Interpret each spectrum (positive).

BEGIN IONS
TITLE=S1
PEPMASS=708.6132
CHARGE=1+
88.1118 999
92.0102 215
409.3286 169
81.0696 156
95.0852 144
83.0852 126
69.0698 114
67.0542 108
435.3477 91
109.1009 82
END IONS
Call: Composition C43H82NO6+; not identified further. Class: Glycerolipids. tR 22.8 min. CE 30.
Peak assignments: m/z 67.0542 C5H7+; m/z 69.0698 C5H9+; m/z 81.0696 C6H9+; m/z 83.0852 C6H11+; m/z 95.0852 C7H11+; m/z 109.1009 C8H13+

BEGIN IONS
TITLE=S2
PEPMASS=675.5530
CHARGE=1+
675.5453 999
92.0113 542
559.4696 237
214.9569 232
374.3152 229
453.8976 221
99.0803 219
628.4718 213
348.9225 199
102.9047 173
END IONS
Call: Not annotated. tR 22.8 min. CE 30.

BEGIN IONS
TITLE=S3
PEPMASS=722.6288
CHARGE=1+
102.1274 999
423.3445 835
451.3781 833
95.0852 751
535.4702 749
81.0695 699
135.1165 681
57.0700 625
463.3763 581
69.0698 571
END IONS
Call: Composition C44H84NO6+; not identified further. tR 22.8 min. CE 30.
Peak assignments: m/z 57.0700 C4H9+; m/z 69.0698 C5H9+; m/z 81.0695 C6H9+; m/z 95.0852 C7H11+; m/z 135.1165 C10H15+; m/z 423.3445 C26H47O4+; m/z 451.3781 C28H51O4+; m/z 463.3763 C29H51O4+; m/z 535.4702 C34H63O4+ (C10H21NO2 lost)

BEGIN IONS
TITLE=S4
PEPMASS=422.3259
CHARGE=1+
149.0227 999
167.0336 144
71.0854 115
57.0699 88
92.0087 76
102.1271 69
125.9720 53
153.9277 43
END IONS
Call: Likely formula C25H40O4 ([M+NH4]+, ion C25H44NO4+). Class: Benzene and substituted derivatives. tR 22.8 min. CE 30.
Peak assignments: m/z 57.0699 C4H9+; m/z 71.0854 C5H11+; m/z 149.0227 C8H5O3+; m/z 167.0336 C8H7O4+

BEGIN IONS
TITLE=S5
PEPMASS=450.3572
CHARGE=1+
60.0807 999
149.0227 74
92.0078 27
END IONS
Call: Composition C27H48NO4+; not identified further. tR 22.8 min. CE 30.
Peak assignments: m/z 60.0807 C3H10N+; m/z 149.0227 C8H5O3+

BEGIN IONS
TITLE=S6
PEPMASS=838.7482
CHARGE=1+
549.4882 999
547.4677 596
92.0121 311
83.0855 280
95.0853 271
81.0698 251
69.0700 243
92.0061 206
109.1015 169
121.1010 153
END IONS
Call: Composition C51H100NO7+; not identified further. Class: Glycerolipids. tR 22.8 min. CE 30.
Peak assignments: m/z 69.0700 C5H9+; m/z 81.0698 C6H9+; m/z 83.0855 C6H11+; m/z 95.0853 C7H11+; m/z 109.1015 C8H13+; m/z 121.1010 C9H13+; m/z 549.4882 C35H65O4+

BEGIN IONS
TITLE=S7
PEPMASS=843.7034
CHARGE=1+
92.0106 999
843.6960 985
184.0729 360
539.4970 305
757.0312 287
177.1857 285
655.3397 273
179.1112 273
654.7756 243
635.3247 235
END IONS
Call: Not annotated. tR 22.8 min. CE 30.

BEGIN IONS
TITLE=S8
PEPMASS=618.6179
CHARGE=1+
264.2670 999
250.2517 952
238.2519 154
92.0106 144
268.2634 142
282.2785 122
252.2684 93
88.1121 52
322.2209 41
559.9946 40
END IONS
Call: [M+H-H2O]+ of Cer 41:1;O2, C41H81NO3 (rule-based lipid annotation). tR 22.8 min. CE 30.
Peak assignments: m/z 88.1121 C5H14N+; m/z 238.2519 C16H32N+; m/z 250.2517 C17H32N+; m/z 252.2684 C17H34N+; m/z 264.2670 C18H34N+; m/z 268.2634 C17H34NO+; m/z 282.2785 C18H36NO+

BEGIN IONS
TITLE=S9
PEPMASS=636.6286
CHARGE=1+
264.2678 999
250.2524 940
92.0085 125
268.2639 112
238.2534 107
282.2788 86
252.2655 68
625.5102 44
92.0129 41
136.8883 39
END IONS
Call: Level 3: Cer 41:1;O2 | C41H81NO3 | [M+H]+. Sum composition; the individual chains are not resolved. tR 22.8 min. CE 30.
Peak assignments: m/z 250.2524 C17H32N+; m/z 264.2678 C18H34N+; m/z 282.2788 C18H36NO+

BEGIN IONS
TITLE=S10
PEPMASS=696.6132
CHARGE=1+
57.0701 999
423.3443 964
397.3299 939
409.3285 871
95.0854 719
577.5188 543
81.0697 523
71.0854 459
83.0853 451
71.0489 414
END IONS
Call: Composition C42H82NO6+; not identified further. tR 22.9 min. CE 30.
Peak assignments: m/z 57.0701 C4H9+; m/z 71.0489 C4H7O+; m/z 71.0854 C5H11+; m/z 81.0697 C6H9+; m/z 83.0853 C6H11+; m/z 95.0854 C7H11+; m/z 397.3299 C24H45O4+; m/z 577.5188 C37H69O4+ (C5H13NO2 lost)

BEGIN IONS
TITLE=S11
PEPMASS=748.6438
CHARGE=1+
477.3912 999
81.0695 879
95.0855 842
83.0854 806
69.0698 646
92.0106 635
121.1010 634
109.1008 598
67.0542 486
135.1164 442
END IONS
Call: Composition C46H86NO6+; not identified further. Class: Glycerolipids. tR 22.9 min. CE 30.
Peak assignments: m/z 67.0542 C5H7+; m/z 69.0698 C5H9+; m/z 81.0695 C6H9+; m/z 83.0854 C6H11+; m/z 95.0855 C7H11+; m/z 109.1008 C8H13+; m/z 121.1010 C9H13+; m/z 135.1164 C10H15+; m/z 477.3912 C30H53O4+

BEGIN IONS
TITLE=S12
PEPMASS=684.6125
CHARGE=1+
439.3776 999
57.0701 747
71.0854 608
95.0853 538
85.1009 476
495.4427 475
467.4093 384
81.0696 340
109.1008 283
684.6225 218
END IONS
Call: Composition C41H82NO6+; not identified further. tR 22.9 min. CE 30.
Peak assignments: m/z 57.0701 C4H9+; m/z 71.0854 C5H11+; m/z 81.0696 C6H9+; m/z 85.1009 C6H13+; m/z 95.0853 C7H11+; m/z 109.1008 C8H13+; m/z 439.3776 C27H51O4+; m/z 467.4093 C29H55O4+

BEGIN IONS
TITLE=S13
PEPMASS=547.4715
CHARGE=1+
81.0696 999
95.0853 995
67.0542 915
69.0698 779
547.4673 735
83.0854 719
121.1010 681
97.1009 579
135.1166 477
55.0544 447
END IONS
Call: Unassigned. tR 22.9 min. CE 30.

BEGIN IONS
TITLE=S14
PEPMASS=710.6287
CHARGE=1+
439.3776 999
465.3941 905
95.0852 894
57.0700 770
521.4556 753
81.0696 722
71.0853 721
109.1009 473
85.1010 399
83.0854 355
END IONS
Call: Level 3: TG 40:1 | C43H80O6 | [M+NH4]+. tR 22.9 min. CE 30.
Peak assignments: m/z 57.0700 C4H9+; m/z 71.0853 C5H11+; m/z 81.0696 C6H9+; m/z 83.0854 C6H11+; m/z 85.1010 C6H13+; m/z 95.0852 C7H11+; m/z 109.1009 C8H13+; m/z 439.3776 C27H51O4+; m/z 465.3941 C29H53O4+; m/z 521.4556 C33H61O4+ (C10H23NO2 lost)

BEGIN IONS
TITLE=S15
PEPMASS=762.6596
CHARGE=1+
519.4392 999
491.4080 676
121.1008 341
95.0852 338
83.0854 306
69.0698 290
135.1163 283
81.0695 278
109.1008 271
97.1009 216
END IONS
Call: [M+NH4]+ of TG 44:3, C47H84O6 (rule-based lipid annotation). tR 22.9 min. CE 30.
Peak assignments: m/z 69.0698 C5H9+; m/z 81.0695 C6H9+; m/z 83.0854 C6H11+; m/z 95.0852 C7H11+; m/z 97.1009 C7H13+; m/z 109.1008 C8H13+; m/z 121.1008 C9H13+; m/z 135.1163 C10H15+; m/z 491.4080 C31H55O4+; m/z 519.4392 C33H59O4+

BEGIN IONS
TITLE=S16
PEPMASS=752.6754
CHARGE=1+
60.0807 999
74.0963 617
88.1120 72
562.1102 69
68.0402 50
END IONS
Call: Ion formula probably C46H90NO6+. tR 22.9 min. CE 30.

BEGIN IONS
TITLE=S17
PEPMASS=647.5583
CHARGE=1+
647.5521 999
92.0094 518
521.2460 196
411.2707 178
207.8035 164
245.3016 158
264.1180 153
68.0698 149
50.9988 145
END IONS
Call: Unknown. tR 22.9 min. CE 30.

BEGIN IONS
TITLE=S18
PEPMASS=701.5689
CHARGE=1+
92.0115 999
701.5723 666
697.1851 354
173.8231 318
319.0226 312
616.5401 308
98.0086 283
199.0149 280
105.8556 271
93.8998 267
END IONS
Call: Unassigned. tR 23.0 min. CE 30.

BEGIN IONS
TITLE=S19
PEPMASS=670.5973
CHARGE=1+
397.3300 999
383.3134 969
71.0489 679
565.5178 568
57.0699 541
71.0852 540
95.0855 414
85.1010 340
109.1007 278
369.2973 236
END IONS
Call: Likely formula C40H76O6 ([M+NH4]+, ion C40H80NO6+). Class: Glycerolipids. tR 23.0 min. CE 30.
Peak assignments: m/z 57.0699 C4H9+; m/z 71.0489 C4H7O+; m/z 71.0852 C5H11+; m/z 85.1010 C6H13+; m/z 95.0855 C7H11+; m/z 109.1007 C8H13+; m/z 383.3134 C23H43O4+; m/z 397.3300 C24H45O4+; m/z 565.5178 C36H69O4+ (C4H11NO2 lost)

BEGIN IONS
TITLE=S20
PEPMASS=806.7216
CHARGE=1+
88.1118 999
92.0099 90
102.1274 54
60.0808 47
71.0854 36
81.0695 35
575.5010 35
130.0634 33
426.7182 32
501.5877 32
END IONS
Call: Composition C50H96NO6+; not identified further. tR 23.0 min. CE 30.

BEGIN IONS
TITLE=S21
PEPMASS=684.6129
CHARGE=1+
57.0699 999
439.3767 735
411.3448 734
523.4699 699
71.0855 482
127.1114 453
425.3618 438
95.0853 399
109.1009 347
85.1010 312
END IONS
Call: triacylglycerol; TG 38:0; C41H78O6; [M+NH4]+. tR 23.0 min. CE 30.
Peak assignments: m/z 57.0699 C4H9+; m/z 71.0855 C5H11+; m/z 85.1010 C6H13+; m/z 95.0853 C7H11+; m/z 109.1009 C8H13+; m/z 127.1114 C8H15O+; m/z 411.3448 C25H47O4+; m/z 425.3618 C26H49O4+; m/z 439.3767 C27H51O4+; m/z 523.4699 C33H63O4+ (C8H19NO2 lost)

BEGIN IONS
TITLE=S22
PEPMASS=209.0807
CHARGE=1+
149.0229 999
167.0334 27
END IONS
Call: Likely formula C11H12O4 ([M+H]+, ion C11H13O4+). Class: Benzene and substituted derivatives. tR 23.0 min. CE 30.
Ranked candidates for C11H12O4 [M+H]+: 2-propoxycarbonylbenzoic acid, CCCOC(=O)c1ccccc1C(=O)O 0.27; none of these 0.73
Peak assignments: m/z 149.0229 C8H5O3+ (C3H8O lost)

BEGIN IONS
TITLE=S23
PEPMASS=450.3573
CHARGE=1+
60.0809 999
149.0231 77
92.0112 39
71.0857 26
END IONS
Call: Composition C27H48NO4+; not identified further. tR 23.0 min. CE 30.
Peak assignments: m/z 60.0809 C3H10N+; m/z 149.0231 C8H5O3+

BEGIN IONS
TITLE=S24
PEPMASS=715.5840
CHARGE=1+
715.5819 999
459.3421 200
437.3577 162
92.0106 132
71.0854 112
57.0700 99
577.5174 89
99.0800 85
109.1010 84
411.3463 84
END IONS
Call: Likely formula C43H80O6 ([M+Na]+, ion C43H80NaO6+). Class: Glycerolipids. tR 23.1 min. CE 30.
Peak assignments: m/z 57.0700 C4H9+; m/z 71.0854 C5H11+; m/z 99.0800 C6H11O+; m/z 109.1010 C8H13+; m/z 411.3463 C25H47O4+; m/z 437.3577 C25H50NaO4+; m/z 459.3421 C27H48NaO4+; m/z 577.5174 C37H69O4+ (C6H11NaO2 lost); m/z 715.5819 C43H80NaO6+ (precursor)

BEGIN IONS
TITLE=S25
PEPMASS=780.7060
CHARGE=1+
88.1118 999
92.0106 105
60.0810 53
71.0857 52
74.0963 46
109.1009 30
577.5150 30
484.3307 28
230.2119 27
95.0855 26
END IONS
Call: Composition C48H94NO6+; not identified further. Class: Glycerolipids. tR 23.1 min. CE 30.
Peak assignments: m/z 71.0857 C5H11+

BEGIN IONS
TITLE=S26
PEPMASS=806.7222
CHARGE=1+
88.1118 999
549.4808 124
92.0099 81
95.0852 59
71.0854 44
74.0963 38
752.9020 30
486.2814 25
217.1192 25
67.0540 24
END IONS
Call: Composition C50H96NO6+; not identified further. Class: Glycerolipids. tR 23.1 min. CE 30.
Peak assignments: m/z 71.0854 C5H11+; m/z 95.0852 C7H11+

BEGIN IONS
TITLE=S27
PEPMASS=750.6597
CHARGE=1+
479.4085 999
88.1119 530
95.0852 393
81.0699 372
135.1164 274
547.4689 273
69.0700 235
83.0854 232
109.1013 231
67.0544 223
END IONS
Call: Composition C46H88NO6+; not identified further. tR 23.1 min. CE 30.
Peak assignments: m/z 67.0544 C5H7+; m/z 69.0700 C5H9+; m/z 81.0699 C6H9+; m/z 83.0854 C6H11+; m/z 95.0852 C7H11+; m/z 109.1013 C8H13+; m/z 135.1164 C10H15+; m/z 479.4085 C30H55O4+; m/z 547.4689 C35H63O4+

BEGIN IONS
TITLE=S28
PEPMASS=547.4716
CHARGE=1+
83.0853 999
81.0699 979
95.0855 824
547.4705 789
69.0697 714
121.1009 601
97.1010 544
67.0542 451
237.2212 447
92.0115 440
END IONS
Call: Composition C35H63O4+; not identified further. Class: Glycerolipids. tR 23.1 min. CE 30.
Peak assignments: m/z 67.0542 C5H7+; m/z 69.0697 C5H9+; m/z 81.0699 C6H9+; m/z 83.0853 C6H11+; m/z 95.0855 C7H11+; m/z 97.1010 C7H13+; m/z 121.1009 C9H13+; m/z 237.2212 C16H29O+; m/z 547.4705 C35H63O4+ (precursor)

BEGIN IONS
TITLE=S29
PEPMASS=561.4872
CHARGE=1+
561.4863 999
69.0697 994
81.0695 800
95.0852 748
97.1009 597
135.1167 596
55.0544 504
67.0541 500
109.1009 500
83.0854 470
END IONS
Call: Composition C36H65O4+; not identified further. tR 23.1 min. CE 30.
Peak assignments: m/z 55.0544 C4H7+; m/z 67.0541 C5H7+; m/z 69.0697 C5H9+; m/z 81.0695 C6H9+; m/z 83.0854 C6H11+; m/z 95.0852 C7H11+; m/z 97.1009 C7H13+; m/z 109.1009 C8H13+; m/z 135.1167 C10H15+; m/z 561.4863 C36H65O4+ (precursor)

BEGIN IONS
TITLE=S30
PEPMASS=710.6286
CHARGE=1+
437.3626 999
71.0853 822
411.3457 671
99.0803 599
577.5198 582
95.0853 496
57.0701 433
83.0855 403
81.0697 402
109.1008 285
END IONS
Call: Composition C43H84NO6+; not identified further. Class: Glycerolipids. tR 23.1 min. CE 30.
Peak assignments: m/z 57.0701 C4H9+; m/z 71.0853 C5H11+; m/z 81.0697 C6H9+; m/z 83.0855 C6H11+; m/z 95.0853 C7H11+; m/z 99.0803 C6H11O+; m/z 109.1008 C8H13+; m/z 411.3457 C25H47O4+; m/z 437.3626 C27H49O4+; m/z 577.5198 C40H67NO+•

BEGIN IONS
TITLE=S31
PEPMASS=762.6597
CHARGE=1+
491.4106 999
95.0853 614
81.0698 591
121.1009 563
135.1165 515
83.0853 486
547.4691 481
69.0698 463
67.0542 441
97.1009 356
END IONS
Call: Level 3: TG 44:3 | C47H84O6 | [M+NH4]+. tR 23.1 min. CE 30.
Peak assignments: m/z 67.0542 C5H7+; m/z 69.0698 C5H9+; m/z 81.0698 C6H9+; m/z 83.0853 C6H11+; m/z 95.0853 C7H11+; m/z 97.1009 C7H13+; m/z 121.1009 C9H13+; m/z 135.1165 C10H15+; m/z 547.4691 C35H63O4+

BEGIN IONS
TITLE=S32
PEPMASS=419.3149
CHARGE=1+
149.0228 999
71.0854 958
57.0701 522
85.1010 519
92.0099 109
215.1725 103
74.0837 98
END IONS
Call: Composition C26H43O4+; not identified further. Class: Benzene and substituted derivatives. tR 23.1 min. CE 30.
Peak assignments: m/z 57.0701 C4H9+; m/z 71.0854 C5H11+; m/z 85.1010 C6H13+; m/z 149.0228 C8H5O3+

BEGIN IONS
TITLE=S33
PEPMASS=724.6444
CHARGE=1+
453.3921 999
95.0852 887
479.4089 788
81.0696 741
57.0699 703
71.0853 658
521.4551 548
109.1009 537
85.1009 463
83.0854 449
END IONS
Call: Lipid: TG 41:1 (C44H82O6, [M+NH4]+). tR 23.1 min. CE 30.
Peak assignments: m/z 57.0699 C4H9+; m/z 71.0853 C5H11+; m/z 81.0696 C6H9+; m/z 83.0854 C6H11+; m/z 85.1009 C6H13+; m/z 95.0852 C7H11+; m/z 109.1009 C8H13+; m/z 453.3921 C28H53O4+; m/z 479.4089 C30H55O4+; m/z 521.4551 C33H61O4+

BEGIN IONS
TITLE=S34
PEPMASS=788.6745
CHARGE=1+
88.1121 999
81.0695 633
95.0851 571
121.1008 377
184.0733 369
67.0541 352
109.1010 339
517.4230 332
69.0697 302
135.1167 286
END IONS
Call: Level 4: C49H90NO6+. tR 23.1 min. CE 30.
Peak assignments: m/z 67.0541 C5H7+; m/z 69.0697 C5H9+; m/z 81.0695 C6H9+; m/z 88.1121 C5H14N+; m/z 95.0851 C7H11+; m/z 109.1010 C8H13+; m/z 121.1008 C9H13+; m/z 135.1167 C10H15+; m/z 184.0733 C9H12O4+•; m/z 517.4230 C33H57O4+

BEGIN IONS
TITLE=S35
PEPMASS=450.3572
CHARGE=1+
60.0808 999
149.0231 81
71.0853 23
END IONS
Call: Composition C27H48NO4+; not identified further. tR 23.1 min. CE 30.
Peak assignments: m/z 60.0808 C3H10N+; m/z 149.0231 C8H5O3+

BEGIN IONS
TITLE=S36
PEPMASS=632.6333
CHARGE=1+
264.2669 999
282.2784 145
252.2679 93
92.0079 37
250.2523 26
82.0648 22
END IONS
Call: ceramide; Cer 18:1;O2/24:0; C42H83NO3; [M+H-H2O]+. tR 23.1 min. CE 30.
Peak assignments: m/z 252.2679 C17H34N+; m/z 264.2669 C18H34N+; m/z 282.2784 C18H36NO+

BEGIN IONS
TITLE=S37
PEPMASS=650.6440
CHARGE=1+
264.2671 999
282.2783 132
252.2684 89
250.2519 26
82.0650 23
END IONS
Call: Head-group and chain ions give ceramide: Cer 18:1;O2/24:0, C42H83NO3, [M+H]+. tR 23.1 min. CE 30.
Peak assignments: m/z 252.2684 C17H34N+; m/z 264.2671 C18H34N+; m/z 282.2783 C18H36NO+

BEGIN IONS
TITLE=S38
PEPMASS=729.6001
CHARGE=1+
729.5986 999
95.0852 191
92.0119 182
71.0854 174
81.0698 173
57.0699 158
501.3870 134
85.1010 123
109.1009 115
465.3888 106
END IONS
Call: Ion formula probably C44H82NaO6+. tR 23.2 min. CE 30.
Peak assignments: m/z 57.0699 C4H9+; m/z 71.0854 C5H11+; m/z 81.0698 C6H9+; m/z 85.1010 C6H13+; m/z 95.0852 C7H11+; m/z 109.1009 C8H13+; m/z 465.3888 C27H54NaO4+; m/z 729.5986 C44H82NaO6+ (precursor)

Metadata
Sample origin: Mus musculus
Acquired on: Thermo Q Exactive Orbitrap
This injection: strain: 3T3-L1; treatment: odd-chain fatty acid mix (FA 15:0, FA 17:0); time: 96 h; dose: 100 uM; genotype: wild type; material: differentiated adipocytes (cultured cells)
Project: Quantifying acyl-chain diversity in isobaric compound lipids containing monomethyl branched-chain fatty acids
